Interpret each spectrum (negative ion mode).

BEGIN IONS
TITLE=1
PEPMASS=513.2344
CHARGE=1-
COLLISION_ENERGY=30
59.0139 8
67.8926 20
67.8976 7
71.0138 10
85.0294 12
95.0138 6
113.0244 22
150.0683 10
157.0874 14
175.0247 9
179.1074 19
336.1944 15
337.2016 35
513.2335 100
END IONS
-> The ion is C25H37O11-. RT 500 s.
Peaks: 59.0139 C2H3O2-; 71.0138 C3H3O2-; 85.0294 C4H5O2-; 95.0138 C5H3O2-; 113.0244 C5H5O3-; 150.0683 C9H10O2-•; 157.0874 C8H13O3-; 175.0247 C6H7O6-; 179.1074 C11H15O2-; 336.1944 C19H28O5-•; 337.2016 C19H29O5-; 513.2335 precursor

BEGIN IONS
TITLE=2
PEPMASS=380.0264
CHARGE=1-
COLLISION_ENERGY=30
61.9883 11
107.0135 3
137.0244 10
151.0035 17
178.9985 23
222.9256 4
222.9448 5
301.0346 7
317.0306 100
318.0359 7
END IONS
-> Formula only (level 4): ion C15H10NO11-; adduct uncertain. RT 501 s.
Peaks: 137.0244 C7H5O3-

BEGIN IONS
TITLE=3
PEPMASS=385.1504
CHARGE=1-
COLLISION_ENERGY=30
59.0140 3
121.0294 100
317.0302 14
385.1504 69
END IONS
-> Ion C18H25O9-, likely [M-H]- of C18H26O9; structure open. RT 502 s.
Peaks: 121.0294 C7H5O2-; 385.1504 precursor
Chance of each structure for C18H26O9 [M-H]-: 0.11 O=C(O)c1ccc(C(=O)OCCOCCOCCOCCOCCO)cc1 (in silico); 0.07 O=C(O)c1ccccc1C(=O)OCCOCCOCCOCCOCCO (in silico); 0.03 O=C(OCCOCCO)c1ccccc1C(=O)OCCOCCOCCO; 0.79 not listed

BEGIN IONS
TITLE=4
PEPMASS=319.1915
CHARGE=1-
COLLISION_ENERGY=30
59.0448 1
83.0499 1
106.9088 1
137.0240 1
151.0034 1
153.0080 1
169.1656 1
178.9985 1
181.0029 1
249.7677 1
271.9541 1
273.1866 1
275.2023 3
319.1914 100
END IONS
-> The ion is C19H27O4-. RT 503 s.
Peaks: 83.0499 C5H7O-; 137.0240 C7H5O3-; 273.1866 C18H25O2-; 275.2023 C18H27O2-; 319.1914 precursor

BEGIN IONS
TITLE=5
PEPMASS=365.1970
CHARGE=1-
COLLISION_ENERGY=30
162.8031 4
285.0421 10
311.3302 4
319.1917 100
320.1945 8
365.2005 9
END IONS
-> The ion is C20H29O6-. RT 506 s.
Peaks: 319.1917 C19H27O4-; 365.2005 precursor

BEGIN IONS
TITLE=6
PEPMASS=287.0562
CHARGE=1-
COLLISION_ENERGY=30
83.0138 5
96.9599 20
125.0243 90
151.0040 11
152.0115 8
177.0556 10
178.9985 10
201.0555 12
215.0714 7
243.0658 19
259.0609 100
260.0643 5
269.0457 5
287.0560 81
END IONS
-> Neutral formula C15H12O6 ([M-H]-); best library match Dihydrokaempferol, SMILES O=C1c2c(O)cc(O)cc2OC(c2ccc(O)cc2)C1O. Ambiguous: Maesopsin (O=C1c2c(O)cc(O)cc2OC1(O)Cc1ccc(O)cc1) fits too. RT 507 s.
Peaks: 83.0138 C4H3O2-; 125.0243 C6H5O3-; 201.0555 C12H9O3-; 215.0714 C13H11O3-; 243.0658 C14H11O4-; 259.0609 C14H11O5-; 269.0457 C15H9O5-; 287.0560 precursor

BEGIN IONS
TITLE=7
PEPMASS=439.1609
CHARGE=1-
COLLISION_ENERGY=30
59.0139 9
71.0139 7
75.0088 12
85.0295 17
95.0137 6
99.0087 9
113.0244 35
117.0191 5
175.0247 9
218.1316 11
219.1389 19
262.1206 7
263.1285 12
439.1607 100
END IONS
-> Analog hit: alpha-CEHC glucuronide | Cc1c(C)c2c(c(C)c1OC1OC(C(=O)O)C(O)C(O)C1O)CCC(C)(CCC(=O)O)O2 | [M-H]- | delta -14.0157 | -CH2. 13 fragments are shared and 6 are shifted. That gives C21H28O10 ([M-H]-). Most simply one CH2 fewer (demethylated form or lower homolog), position undetermined. The scaffold is a hypothesis. RT 511 s.
Peaks: 59.0139 C2H3O2-; 71.0139 C3H3O2-; 75.0088 C2H3O3-; 85.0295 C4H5O2-; 95.0137 C5H3O2-; 99.0087 C4H3O3-; 113.0244 C5H5O3-; 117.0191 C4H5O4-; 175.0247 C6H7O6-; 218.1316 C14H18O2-•; 219.1389 C14H19O2-; 262.1206 C15H18O4-•; 263.1285 C15H19O4-; 439.1607 precursor

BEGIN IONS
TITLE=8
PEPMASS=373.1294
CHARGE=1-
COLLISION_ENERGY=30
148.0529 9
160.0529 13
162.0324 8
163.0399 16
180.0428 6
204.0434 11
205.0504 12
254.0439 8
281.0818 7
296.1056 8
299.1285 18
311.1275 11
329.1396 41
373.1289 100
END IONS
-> Ion C20H21O7-, likely [M-H]- of C20H22O7; structure open. RT 514 s.
Peaks: 148.0529 C9H8O2-•; 160.0529 C10H8O2-•; 162.0324 C9H6O3-•; 163.0399 C9H7O3-; 180.0428 C9H8O4-•; 204.0434 C11H8O4-•; 205.0504 C11H9O4-; 254.0439 C11H10O7-•; 281.0818 C17H13O4-; 296.1056 C18H16O4-•; 299.1285 C18H19O4-; 329.1396 C19H21O5-; 373.1289 precursor
Chance of each structure for C20H22O7 [M-H]-: 0.15 Nortrachelogenin, COc1cc(CC2COC(=O)C2(O)Cc2ccc(O)c(OC)c2)ccc1O; 0.04 isohydroxymatairesinol, COc1cc(CC2C(=O)OC(c3ccc(O)c(OC)c3)C2CO)ccc1O; 0.81 not listed

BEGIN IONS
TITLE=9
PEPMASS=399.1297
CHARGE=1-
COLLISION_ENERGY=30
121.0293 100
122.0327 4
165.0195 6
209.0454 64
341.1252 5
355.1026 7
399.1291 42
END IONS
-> Ion C18H23O10-, likely [M-H]- of C18H24O10; structure open. Class: Benzene and substituted derivatives. RT 516 s.
Peaks: 121.0293 C7H5O2-; 165.0195 C8H5O4-; 209.0454 C10H9O5-; 355.1026 C16H19O9-; 399.1291 precursor
Chance of each structure for C18H24O10 [M-H]-: 0.17 O=C(O)COCCOCCOCCOC(=O)c1ccc(C(=O)OCCO)cc1 (in silico); 0.83 not listed

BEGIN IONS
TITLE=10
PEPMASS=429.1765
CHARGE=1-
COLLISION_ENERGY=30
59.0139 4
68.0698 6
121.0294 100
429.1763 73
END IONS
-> Ion C20H29O10-, likely [M-H]- of C20H30O10; structure open. RT 517 s.
Peaks: 59.0139 C2H3O2-; 121.0294 C7H5O2-; 429.1763 precursor
Chance of each structure for C20H30O10 [M-H]-: 0.15 O=C(O)c1ccc(C(=O)OCCOCCOCCOCCOCCOCCO)cc1 (in silico); 0.03 O=C(O)c1cccc(C(=O)OCCOCCOCCOCCOCCOCCO)c1 (in silico); 0.82 not listed

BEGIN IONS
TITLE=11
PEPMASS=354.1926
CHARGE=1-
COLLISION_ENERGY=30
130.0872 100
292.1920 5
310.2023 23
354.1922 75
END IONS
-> Ion C18H28NO6-, likely [M-H]- of C18H29NO6; structure open. RT 517 s.
Peaks: 130.0872 C6H12NO2-; 292.1920 C17H26NO3-; 310.2023 C17H28NO4-; 354.1922 precursor

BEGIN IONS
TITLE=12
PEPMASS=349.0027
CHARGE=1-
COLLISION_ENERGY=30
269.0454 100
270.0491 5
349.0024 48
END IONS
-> Ion C15H9O8S-, likely [M-H]- of C15H10O8S; structure open. RT 518 s.
Peaks: 269.0454 C15H9O5-; 349.0024 precursor

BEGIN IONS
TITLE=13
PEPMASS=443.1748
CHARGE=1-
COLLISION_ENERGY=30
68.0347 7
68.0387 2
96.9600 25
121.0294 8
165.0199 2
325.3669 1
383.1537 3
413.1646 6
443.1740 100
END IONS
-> The ion is C21H31O8S-. RT 519 s.
Peaks: 96.9600 HO4S-; 121.0294 C7H5O2-; 165.0199 C8H5O4-; 383.1537 C19H27O6S-; 413.1646 C20H29O7S-; 443.1740 precursor

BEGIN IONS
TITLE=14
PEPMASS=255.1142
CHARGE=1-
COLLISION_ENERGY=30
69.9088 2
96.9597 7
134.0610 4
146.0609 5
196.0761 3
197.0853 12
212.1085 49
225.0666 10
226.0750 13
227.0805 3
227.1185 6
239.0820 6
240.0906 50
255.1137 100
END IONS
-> Ion C15H15N2O2-, likely [M-H]- of C15H16N2O2; structure open. RT 520 s.
Peaks: 134.0610 C8H8NO-; 146.0609 C9H8NO-; 196.0761 C13H10NO-; 197.0853 C13H11NO-•; 212.1085 C14H14NO-; 225.0666 C13H9N2O2-; 226.0750 C13H10N2O2-•; 227.1185 C14H15N2O-; 239.0820 C14H11N2O2-; 240.0906 C14H12N2O2-•; 255.1137 precursor

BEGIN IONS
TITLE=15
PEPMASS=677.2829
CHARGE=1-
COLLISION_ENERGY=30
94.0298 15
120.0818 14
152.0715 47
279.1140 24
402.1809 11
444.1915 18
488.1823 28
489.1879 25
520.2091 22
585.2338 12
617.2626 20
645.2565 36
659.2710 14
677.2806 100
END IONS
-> The ion is C35H41N4O10-. RT 520 s.
Peaks: 94.0298 C5H4NO-; 120.0818 C8H10N-; 152.0715 C8H10NO2-; 279.1140 C17H15N2O2-; 402.1809 C24H24N3O3-; 444.1915 C26H26N3O4-; 488.1823 C27H26N3O6-; 489.1879 C24H29N2O9-; 520.2091 C28H30N3O7-; 585.2338 C32H33N4O7-; 645.2565 C34H37N4O9-; 659.2710 C35H39N4O9-; 677.2806 precursor

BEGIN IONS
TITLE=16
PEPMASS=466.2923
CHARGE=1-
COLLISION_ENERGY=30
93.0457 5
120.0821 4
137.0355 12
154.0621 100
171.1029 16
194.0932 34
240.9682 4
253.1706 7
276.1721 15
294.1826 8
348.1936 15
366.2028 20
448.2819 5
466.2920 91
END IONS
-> Best ion formula, uncertain: C24H40N3O6-. RT 527 s.
Peaks: 93.0457 C5H5N2-; 137.0355 C6H5N2O2-; 154.0621 C6H8N3O2-; 171.1029 C9H15O3-; 194.0932 C9H12N3O2-; 253.1706 C17H21N2-; 276.1721 C15H22N3O2-; 294.1826 C15H24N3O3-; 366.2028 C18H28N3O5-; 448.2819 C24H38N3O5-; 466.2920 precursor

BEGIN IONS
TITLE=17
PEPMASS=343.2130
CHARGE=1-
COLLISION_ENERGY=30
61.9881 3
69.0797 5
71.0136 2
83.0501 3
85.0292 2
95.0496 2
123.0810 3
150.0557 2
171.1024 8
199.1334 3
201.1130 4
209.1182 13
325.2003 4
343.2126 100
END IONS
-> The ion is C18H31O6-. RT 528 s.
Peaks: 71.0136 C3H3O2-; 83.0501 C5H7O-; 85.0292 C4H5O2-; 95.0496 C6H7O-; 123.0810 C8H11O-; 171.1024 C9H15O3-; 199.1334 C11H19O3-; 201.1130 C10H17O4-; 209.1182 C12H17O3-; 343.2126 precursor

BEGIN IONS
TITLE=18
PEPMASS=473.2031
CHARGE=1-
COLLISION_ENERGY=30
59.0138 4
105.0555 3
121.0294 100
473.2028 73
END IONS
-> Best ion formula, uncertain: C22H33O11-. RT 530 s.
Peaks: 59.0138 C2H3O2-; 121.0294 C7H5O2-; 473.2028 precursor

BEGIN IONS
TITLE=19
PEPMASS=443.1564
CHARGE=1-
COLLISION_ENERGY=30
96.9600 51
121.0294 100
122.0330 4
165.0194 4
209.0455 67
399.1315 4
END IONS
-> Ion C20H27O11-, likely [M-H]- of C20H28O11; structure open. RT 530 s.
Peaks: 121.0294 C7H5O2-; 165.0194 C8H5O4-; 209.0455 C10H9O5-
Chance of each structure for C20H28O11 [M-H]-: 0.15 O=C(O)COCCOCCOCCOCCOC(=O)c1ccc(C(=O)OCCO)cc1 (in silico); 0.85 not listed

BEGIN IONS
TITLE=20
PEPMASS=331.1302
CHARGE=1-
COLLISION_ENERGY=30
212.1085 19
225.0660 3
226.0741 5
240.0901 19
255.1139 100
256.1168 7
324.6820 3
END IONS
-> Best ion formula, uncertain: C17H19N2O5-. RT 531 s.
Peaks: 212.1085 C14H14NO-; 240.0901 C14H12N2O2-•; 255.1139 C15H15N2O2-

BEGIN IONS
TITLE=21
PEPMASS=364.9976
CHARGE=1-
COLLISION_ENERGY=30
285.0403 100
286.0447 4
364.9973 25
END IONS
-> Ion C15H9O9S-, likely [M-H]- of C15H10O9S; structure open. RT 533 s.
Peaks: 285.0403 C15H9O6-; 364.9973 precursor
Chance of each structure for C15H10O9S [M-H]-: 0.38 Luteolin 7-sulfate, O=c1cc(-c2ccc(O)c(O)c2)oc2cc(OS(=O)(=O)O)cc(O)c12; 0.07 Kaempferol 7-O-sulfate, O=c1c(O)c(-c2ccc(O)cc2)oc2cc(OS(=O)(=O)O)cc(O)c12; 0.07 Luteolin 4'-sulfate, O=c1cc(-c2ccc(OS(=O)(=O)O)c(O)c2)oc2cc(O)cc(O)c12; 0.06 Kaempferol 3-O-sulfate, O=c1c(OS(=O)(=O)O)c(-c2ccc(O)cc2)oc2cc(O)cc(O)c12; 0.05 Luteolin 3'-sulfate, O=c1cc(-c2ccc(O)c(OS(=O)(=O)O)c2)oc2cc(O)cc(O)c12; 0.37 not listed

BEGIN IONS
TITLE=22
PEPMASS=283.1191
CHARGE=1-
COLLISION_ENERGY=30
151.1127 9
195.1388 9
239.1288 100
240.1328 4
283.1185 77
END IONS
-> Ion C14H19O6-, likely [M-H]- of C14H20O6; structure open. RT 535 s.
Peaks: 151.1127 C10H15O-; 195.1388 C12H19O2-; 239.1288 C13H19O4-; 283.1185 precursor
Chance of each structure for C14H20O6 [M-H]-: 0.19 Cc1c(CCCC(C)O)oc(CCC(=O)O)c1C(=O)O; 0.05 CC1OC1C1(C(=O)O)CCCCC1(C(=O)O)C1OC1C; 0.76 not listed

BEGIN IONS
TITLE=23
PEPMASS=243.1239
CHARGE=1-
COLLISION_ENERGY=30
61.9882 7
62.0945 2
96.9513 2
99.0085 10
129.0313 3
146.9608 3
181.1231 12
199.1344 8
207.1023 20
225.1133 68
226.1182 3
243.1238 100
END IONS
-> The ion is C12H19O5-. RT 536 s.
Peaks: 99.0085 C4H3O3-; 181.1231 C11H17O2-; 199.1344 C11H19O3-; 207.1023 C12H15O3-; 225.1133 C12H17O4-; 243.1238 precursor

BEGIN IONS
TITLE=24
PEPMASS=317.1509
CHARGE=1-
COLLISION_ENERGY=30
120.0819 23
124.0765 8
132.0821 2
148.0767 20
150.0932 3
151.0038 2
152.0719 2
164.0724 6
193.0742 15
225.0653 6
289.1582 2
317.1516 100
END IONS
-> Ion C17H21N2O4-, likely [M-H]- of C17H22N2O4; structure open. RT 542 s.
Peaks: 120.0819 C8H10N-; 124.0765 C7H10NO-; 132.0821 C9H10N-; 148.0767 C9H10NO-; 150.0932 C9H12NO-; 152.0719 C8H10NO2-; 164.0724 C9H10NO2-; 193.0742 C10H11NO3-•; 317.1516 precursor

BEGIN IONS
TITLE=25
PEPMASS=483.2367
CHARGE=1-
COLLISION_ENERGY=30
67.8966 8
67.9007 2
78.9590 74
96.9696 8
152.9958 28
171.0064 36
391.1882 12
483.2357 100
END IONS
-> Ion C21H40O10P-, likely [M-H]- of C21H41O10P; structure open. Class: Glycerophospholipids. RT 550 s.
Peaks: 78.9590 O3P-; 96.9696 H2O4P-; 152.9958 C3H6O5P-; 171.0064 C3H8O6P-; 391.1882 C18H32O7P-; 483.2357 precursor

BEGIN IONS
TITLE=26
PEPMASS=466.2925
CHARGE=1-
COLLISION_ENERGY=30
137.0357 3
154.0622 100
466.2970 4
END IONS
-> Best ion formula, uncertain: C24H40N3O6-. RT 551 s.
Peaks: 154.0622 C6H8N3O2-; 466.2970 precursor

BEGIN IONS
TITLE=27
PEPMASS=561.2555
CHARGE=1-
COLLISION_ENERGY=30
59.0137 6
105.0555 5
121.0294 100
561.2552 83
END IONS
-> Precursor ion composition C26H41O13-; no structure assigned. RT 552 s.
Peaks: 59.0137 C2H3O2-; 105.0555 C4H9O3-; 121.0294 C7H5O2-; 561.2552 precursor

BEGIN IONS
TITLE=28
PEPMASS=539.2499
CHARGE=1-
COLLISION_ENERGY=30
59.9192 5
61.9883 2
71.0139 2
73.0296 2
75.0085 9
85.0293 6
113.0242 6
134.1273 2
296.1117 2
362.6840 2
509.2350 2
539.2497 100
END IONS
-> The ion is C27H39O11-. RT 553 s.
Peaks: 71.0139 C3H3O2-; 73.0296 C3H5O2-; 75.0085 C2H3O3-; 85.0293 C4H5O2-; 113.0242 C5H5O3-; 539.2497 precursor

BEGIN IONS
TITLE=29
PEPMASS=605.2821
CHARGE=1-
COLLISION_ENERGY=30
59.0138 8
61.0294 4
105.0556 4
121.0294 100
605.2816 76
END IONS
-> The ion is best explained as C28H45O14-. RT 562 s.
Peaks: 59.0138 C2H3O2-; 61.0294 C2H5O2-; 105.0556 C4H9O3-; 121.0294 C7H5O2-; 605.2816 precursor

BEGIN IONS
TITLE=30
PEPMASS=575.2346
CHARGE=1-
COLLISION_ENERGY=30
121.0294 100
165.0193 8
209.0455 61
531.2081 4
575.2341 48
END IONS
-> Ion C26H39O14-, likely [M-H]- of C26H40O14; structure open. RT 565 s.
Peaks: 121.0294 C7H5O2-; 165.0193 C8H5O4-; 209.0455 C10H9O5-; 575.2341 precursor

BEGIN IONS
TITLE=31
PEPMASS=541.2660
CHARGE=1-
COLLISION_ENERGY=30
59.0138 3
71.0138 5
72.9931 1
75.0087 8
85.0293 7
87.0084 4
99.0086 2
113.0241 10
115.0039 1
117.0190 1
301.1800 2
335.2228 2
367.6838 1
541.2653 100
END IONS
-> Best ion formula, uncertain: C27H41O11-. RT 567 s.
Peaks: 59.0138 C2H3O2-; 71.0138 C3H3O2-; 72.9931 C2HO3-; 75.0087 C2H3O3-; 85.0293 C4H5O2-; 87.0084 C3H3O3-; 99.0086 C4H3O3-; 113.0241 C5H5O3-; 115.0039 C4H3O4-; 117.0190 C4H5O4-; 301.1800 C19H25O3-; 335.2228 C20H31O4-; 541.2653 precursor
Chance of each structure for C27H42O11 [M-H]-: 0.33 CC12CCC(O)CC1CCC1C2C(O)CC2(C)C1CCC2(O)C(=O)COC1OC(C(=O)O)C(O)C(O)C1O; 0.20 Cortolone-3-glucuronide, CC12CC(OC3OC(C(=O)O)C(O)C(O)C3O)CCC1CCC1C2C(=O)CC2(C)C1CCC2(O)C(O)CO; 0.05 CC12CCC(OC3OC(C(=O)O)C(O)C(O)C3O)CC1CCC1C2C(O)CC2(C)C1CCC2(O)C(=O)CO; 0.42 not listed

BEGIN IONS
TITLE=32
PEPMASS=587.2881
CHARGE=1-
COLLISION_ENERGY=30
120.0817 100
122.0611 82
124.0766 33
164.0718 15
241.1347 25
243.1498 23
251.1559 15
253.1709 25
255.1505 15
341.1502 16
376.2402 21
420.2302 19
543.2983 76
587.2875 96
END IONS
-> Ion C33H39N4O6-, likely [M-H]- of C33H40N4O6; structure open. RT 570 s.
Peaks: 120.0817 C8H10N-; 122.0611 C7H8NO-; 124.0766 C7H10NO-; 164.0718 C9H10NO2-; 241.1347 C15H17N2O-; 243.1498 C15H19N2O-; 251.1559 C17H19N2-; 253.1709 C17H21N2-; 255.1505 C16H19N2O-; 341.1502 C19H21N2O4-; 543.2983 C32H39N4O4-; 587.2875 precursor
Chance of each structure for C33H40N4O6 [M-H]-: 0.30 C=CC1=C(C)C(CC2=NC(=Cc3[nH]c(CC4NC(=O)C(C)=C4CC)c(C)c3CCC(=O)O)C(CCC(=O)O)=C2C)NC1=O; 0.07 C=CC1=C(C)C(=O)NC1Cc1[nH]c(Cc2[nH]c3c(c2C)C(=O)CC3=C2NC(C(=O)O)C(C)C2CCC(=O)O)c(CC)c1C; 0.63 not listed

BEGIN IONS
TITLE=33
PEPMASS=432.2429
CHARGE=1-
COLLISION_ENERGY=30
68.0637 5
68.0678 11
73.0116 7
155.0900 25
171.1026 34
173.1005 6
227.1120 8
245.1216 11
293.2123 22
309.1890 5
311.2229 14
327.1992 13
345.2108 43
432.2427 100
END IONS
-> Best ion formula, uncertain: C21H38NO6S-. RT 589 s.
Peaks: 73.0116 C3H5S-; 155.0900 C9H15S-; 171.1026 C9H15O3-; 173.1005 C9H17OS-; 245.1216 C12H21O3S-; 293.2123 C18H29O3-; 309.1890 C18H29O2S-; 311.2229 C18H31O4-; 327.1992 C18H31O3S-; 345.2108 C18H33O4S-; 432.2427 precursor

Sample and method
MS platform: Thermo Scientific Q Exactive Plus
